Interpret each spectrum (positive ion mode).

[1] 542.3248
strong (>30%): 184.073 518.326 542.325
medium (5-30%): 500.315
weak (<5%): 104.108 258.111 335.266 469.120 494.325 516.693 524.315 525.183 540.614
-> LPC 20:5, C28H48NO7P, [M+H]+; lysophosphatidylcholine by its class-specific fragments. RT 1.1 min.
Assigned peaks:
  542.325: precursor
  500.315: C26H47NO6P+ (loss of C2H2O)
  184.073: C5H15NO4P+

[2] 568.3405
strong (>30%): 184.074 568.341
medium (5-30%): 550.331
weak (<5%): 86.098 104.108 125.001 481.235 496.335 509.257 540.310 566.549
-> LPC 22:6, C30H50NO7P, [M+H]+ (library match). (lysophosphatidylcholine). RT 1.2 min.
Assigned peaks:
  568.341: precursor
  550.331: C30H49NO6P+ (loss of H2O)
  184.074: C5H15NO4P+
  125.001: C2H6O4P+
  104.108: C5H14NO+

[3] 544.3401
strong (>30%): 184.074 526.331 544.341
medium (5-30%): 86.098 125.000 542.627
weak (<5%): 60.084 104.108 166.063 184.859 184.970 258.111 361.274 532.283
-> Fragments are those of a lysophosphatidylcholine. Mass fits LPC 20:4, C28H50NO7P, as [M+H]+. RT 1.2 min.
Assigned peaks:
  544.341: precursor
  526.331: C28H49NO6P+ (loss of H2O)
  184.074: C5H15NO4P+
  125.000: C2H6O4P+

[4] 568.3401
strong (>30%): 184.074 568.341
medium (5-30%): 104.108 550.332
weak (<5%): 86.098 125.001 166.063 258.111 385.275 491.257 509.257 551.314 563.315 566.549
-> [M+H]+ of LPC 22:6, C30H50NO7P (rule-based lipid annotation). RT 1.3 min.
Assigned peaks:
  568.341: precursor
  551.314: C30H48O7P+ (loss of NH3)
  550.332: C30H49NO6P+ (loss of H2O)
  184.074: C5H15NO4P+
  104.108: C5H14NO+

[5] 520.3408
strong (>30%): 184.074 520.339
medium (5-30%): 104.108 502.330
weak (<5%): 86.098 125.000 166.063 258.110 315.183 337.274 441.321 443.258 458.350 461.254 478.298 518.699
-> Fragments are those of a lysophosphatidylcholine. Mass fits LPC 18:2, C26H50NO7P, as [M+H]+. RT 1.5 min.
Assigned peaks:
  520.339: precursor
  502.330: C26H49NO6P+ (loss of H2O)
  478.298: C23H45NO7P+ (loss of C3H6)
  337.274: C21H37O3+
  184.074: C5H15NO4P+
  104.108: C5H14NO+

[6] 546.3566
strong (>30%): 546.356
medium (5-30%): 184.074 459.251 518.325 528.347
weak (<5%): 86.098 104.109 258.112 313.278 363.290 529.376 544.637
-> Level 3: LPC 20:3 | C28H52NO7P | [M+H]+. Double-bond position and branching are not determined. RT 1.7 min.
Assigned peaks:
  546.356: precursor
  528.347: C28H51NO6P+ (loss of H2O)
  518.325: C26H49NO7P+ (loss of C2H4)
  459.251: C23H40O7P+ (loss of C5H13N)
  184.074: C5H15NO4P+

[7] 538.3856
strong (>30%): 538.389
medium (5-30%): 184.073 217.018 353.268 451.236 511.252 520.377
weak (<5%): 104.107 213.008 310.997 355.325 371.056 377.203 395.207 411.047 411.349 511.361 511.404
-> lysophosphatidylcholine; LPC 19:0; C27H56NO7P; [M+H]+. RT 2.7 min.
Assigned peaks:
  538.389: precursor
  520.377: C27H55NO6P+ (loss of H2O)
  411.349: C25H47O4+
  184.073: C5H15NO4P+
  104.107: C5H14NO+

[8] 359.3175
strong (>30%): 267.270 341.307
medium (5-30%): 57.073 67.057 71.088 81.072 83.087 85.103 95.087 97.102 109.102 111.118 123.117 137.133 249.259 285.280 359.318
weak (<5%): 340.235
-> Level 3: C21H42O4 | [M+H]+ | MG 18:0 or isomer. Class: monoacylglycerol. RT 3.7 min.
Assigned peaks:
  359.318: precursor
  341.307: C21H41O3+ (loss of H2O)
  285.280: C18H37O2+ (loss of C3H6O2)
  267.270: C18H35O+ (loss of C3H8O3)
  249.259: C18H33+
  137.133: C10H17+
  123.117: C9H15+
  111.118: C8H15+
  109.102: C8H13+
  97.102: C7H13+
  95.087: C7H11+

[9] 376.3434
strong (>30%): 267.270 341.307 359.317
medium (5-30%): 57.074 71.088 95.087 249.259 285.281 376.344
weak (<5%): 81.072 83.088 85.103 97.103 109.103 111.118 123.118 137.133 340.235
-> Ion C21H46NO4+, likely [M+NH4]+ of C21H42O4; structure open. Likely class: Glycerolipids. Confidence 1.00. RT 3.8 min.
Assigned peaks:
  376.344: precursor
  359.317: C21H43O4+ (loss of NH3)
  341.307: C21H41O3+ (loss of H2O + NH3)
  285.281: C18H37O2+ (loss of C3H9NO2)
  267.270: C18H35O+
  249.259: C18H33+
  109.103: C8H13+

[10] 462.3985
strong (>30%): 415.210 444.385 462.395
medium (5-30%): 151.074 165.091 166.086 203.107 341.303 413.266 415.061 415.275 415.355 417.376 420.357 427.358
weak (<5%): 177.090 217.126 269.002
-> Not annotated. RT 4.1 min.

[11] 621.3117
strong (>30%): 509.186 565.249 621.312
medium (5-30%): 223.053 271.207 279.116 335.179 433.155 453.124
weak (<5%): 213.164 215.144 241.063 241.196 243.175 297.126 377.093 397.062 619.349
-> Ion C33H51O7P2+, likely [M+H]+ of C33H50O7P2; structure open. Likely class: Benzene and substituted derivatives. Confidence 0.95. RT 4.7 min.
Candidates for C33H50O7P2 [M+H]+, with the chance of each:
  CC(C)(C)c1ccc(OP2OCC3(CO2)COP(=O)(Oc2ccc(C(C)(C)C)cc2C(C)(C)C)OC3)c(C(C)(C)C)c1 (30%)
  CC(C)(C)c1ccc(OP2(=O)OCC3(CO2)COP(=O)(c2ccc(C(C)(C)C)cc2C(C)(C)C)OC3)c(C(C)(C)C)c1 (in silico) (4%)
  not listed (66%)
Assigned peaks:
  621.312: precursor
  565.249: C29H43O7P2+ (loss of C4H8)
  509.186: C25H35O7P2+
  453.124: C21H27O7P2+
  433.155: C19H31O7P2+
  397.062: C17H19O7P2+
  279.116: C15H20O3P+
  271.207: C19H27O+
  223.053: C11H12O3P+
  215.144: C15H19O+

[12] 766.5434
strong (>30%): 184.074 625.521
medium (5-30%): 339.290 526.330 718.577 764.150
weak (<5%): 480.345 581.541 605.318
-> Composition C43H77NO8P+; not identified further. Likely class: Glycerophospholipids. Confidence 1.00. RT 6.5 min.
Assigned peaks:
  625.521: C41H69O4+
  526.330: C28H49NO6P+
  339.290: C21H39O3+
  184.074: C5H15NO4P+

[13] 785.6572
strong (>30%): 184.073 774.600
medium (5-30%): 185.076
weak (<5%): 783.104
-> Lipid SM 40:2;O2 (C45H89N2O6P, [M+H]+); chains and positions are not fixed. Confidence 0.92. RT 6.9 min.
Assigned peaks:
  184.073: C5H15NO4P+

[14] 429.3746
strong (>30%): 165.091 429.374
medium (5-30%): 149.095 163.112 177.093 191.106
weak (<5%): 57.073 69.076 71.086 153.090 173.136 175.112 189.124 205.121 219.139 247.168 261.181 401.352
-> Composition C29H49O2+; not identified further. Likely class: Prenol lipids. Confidence 0.98. RT 7.1 min.
Candidates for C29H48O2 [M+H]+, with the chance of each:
  Cc1c(C)c2c(c(C)c1O)CCC(C)(C=CCC(C)CCCC(C)CCCC(C)C)O2 (26%)
  not listed (74%)
Assigned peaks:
  429.374: precursor
  219.139: C14H19O2+
  191.106: C12H15O2+
  177.093: C11H13O2+
  175.112: C12H15O+
  165.091: C10H13O2+
  163.112: C11H15O+
  71.086: C5H11+

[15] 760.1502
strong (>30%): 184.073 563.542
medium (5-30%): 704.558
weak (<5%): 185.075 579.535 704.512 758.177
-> No annotation. RT 7.2 min.

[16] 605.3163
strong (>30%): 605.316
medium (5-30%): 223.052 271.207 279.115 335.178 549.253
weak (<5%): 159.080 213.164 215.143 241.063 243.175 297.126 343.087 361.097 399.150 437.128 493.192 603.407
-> Formula C33H50O6P2, ion [M+H]+. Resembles Bis (2,4-di-tert-butylphenyl) pentaerythritol diphosphite (CC(C)(C)c1ccc(OP2OCC3(CO2)COP(Oc2ccc(C(C)(C)C)cc2C(C)(C)C)OC3)c(C(C)(C)C)c1) but not peak for peak; possibly an isomer. RT 7.2 min.
Assigned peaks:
  605.316: precursor
  279.115: C15H20O3P+
  271.207: C19H27O+
  243.175: C17H23O+
  223.052: C11H12O3P+
  215.143: C15H19O+
  213.164: C16H21+
  159.080: C11H11O+

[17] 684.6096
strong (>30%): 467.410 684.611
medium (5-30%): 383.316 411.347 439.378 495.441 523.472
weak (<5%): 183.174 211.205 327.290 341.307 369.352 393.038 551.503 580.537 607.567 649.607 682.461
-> Ion C41H82NO6+, likely [M+NH4]+ of C41H78O6; structure open. Likely class: Glycerolipids. Confidence 0.99. RT 9.1 min.
Assigned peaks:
  684.611: precursor
  607.567: C39H75O4+ (loss of C2H7NO2)
  551.503: C35H67O4+
  523.472: C33H63O4+
  495.441: C31H59O4+
  467.410: C29H55O4+
  439.378: C27H51O4+
  411.347: C25H47O4+
  383.316: C23H43O4+

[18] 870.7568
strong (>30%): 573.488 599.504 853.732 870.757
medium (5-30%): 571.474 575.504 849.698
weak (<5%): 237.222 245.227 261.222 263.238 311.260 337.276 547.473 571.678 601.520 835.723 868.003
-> Lipid: TG 52:5 (C55H96O6, [M+NH4]+). RT 9.9 min.
Assigned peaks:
  870.757: precursor
  853.732: C55H97O6+ (loss of NH3)
  835.723: C55H95O5+ (loss of H2O + NH3)
  599.504: C39H67O4+
  575.504: C37H67O4+
  573.488: C37H65O4+
  571.474: C37H63O4+
  263.238: C18H31O+

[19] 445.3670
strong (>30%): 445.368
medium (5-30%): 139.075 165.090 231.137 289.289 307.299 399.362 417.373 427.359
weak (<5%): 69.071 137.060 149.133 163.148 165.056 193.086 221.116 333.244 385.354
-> Composition C29H49O3+; not identified further. Confidence 0.98. RT 10.1 min.
Assigned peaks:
  445.368: precursor
  427.359: C29H47O2+ (loss of H2O)
  417.373: C28H49O2+ (loss of CO)
  399.362: C28H47O+ (loss of CH2O2)
  333.244: C21H33O3+
  307.299: C21H39O+
  289.289: C21H37+
  193.086: C11H13O3+
  165.056: C9H9O3+
  163.148: C12H19+
  149.133: C11H17+
  139.075: C8H11O2+
  137.060: C8H9O2+

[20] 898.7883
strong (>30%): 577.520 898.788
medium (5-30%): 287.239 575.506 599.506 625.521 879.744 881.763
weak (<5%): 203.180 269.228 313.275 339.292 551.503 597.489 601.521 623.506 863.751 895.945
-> triacylglycerol; TG 54:5; C57H100O6; [M+NH4]+. RT 10.4 min.
Assigned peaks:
  898.788: precursor
  881.763: C57H101O6+ (loss of NH3)
  625.521: C41H69O4+
  601.521: C39H69O4+
  599.506: C39H67O4+
  597.489: C39H65O4+
  577.520: C37H69O4+
  575.506: C37H67O4+
  339.292: C21H39O3+
  313.275: C19H37O3+
  287.239: C20H31O+
  269.228: C20H29+
  203.180: C15H23+

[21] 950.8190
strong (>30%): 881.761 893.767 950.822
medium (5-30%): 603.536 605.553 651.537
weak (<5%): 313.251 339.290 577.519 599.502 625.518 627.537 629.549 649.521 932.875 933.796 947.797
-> Ion formula probably C61H108NO6+. RT 10.5 min.
Assigned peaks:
  950.822: precursor
  933.796: C61H105O6+ (loss of NH3)
  893.767: C58H101O6+ (loss of C3H7N)
  881.761: C57H101O6+ (loss of C4H7N)
  651.537: C43H71O4+
  605.553: C39H73O4+
  603.536: C39H71O4+

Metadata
Species: Mus musculus
Method: QTOF positive mode
Time: 10.4 months of age
Treatment: western diet (maternal)
Material: plasma
Title: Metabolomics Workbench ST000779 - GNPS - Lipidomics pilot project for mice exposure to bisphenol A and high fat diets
Keywords: Metabolomics Workbench, ST000779, MS analysis
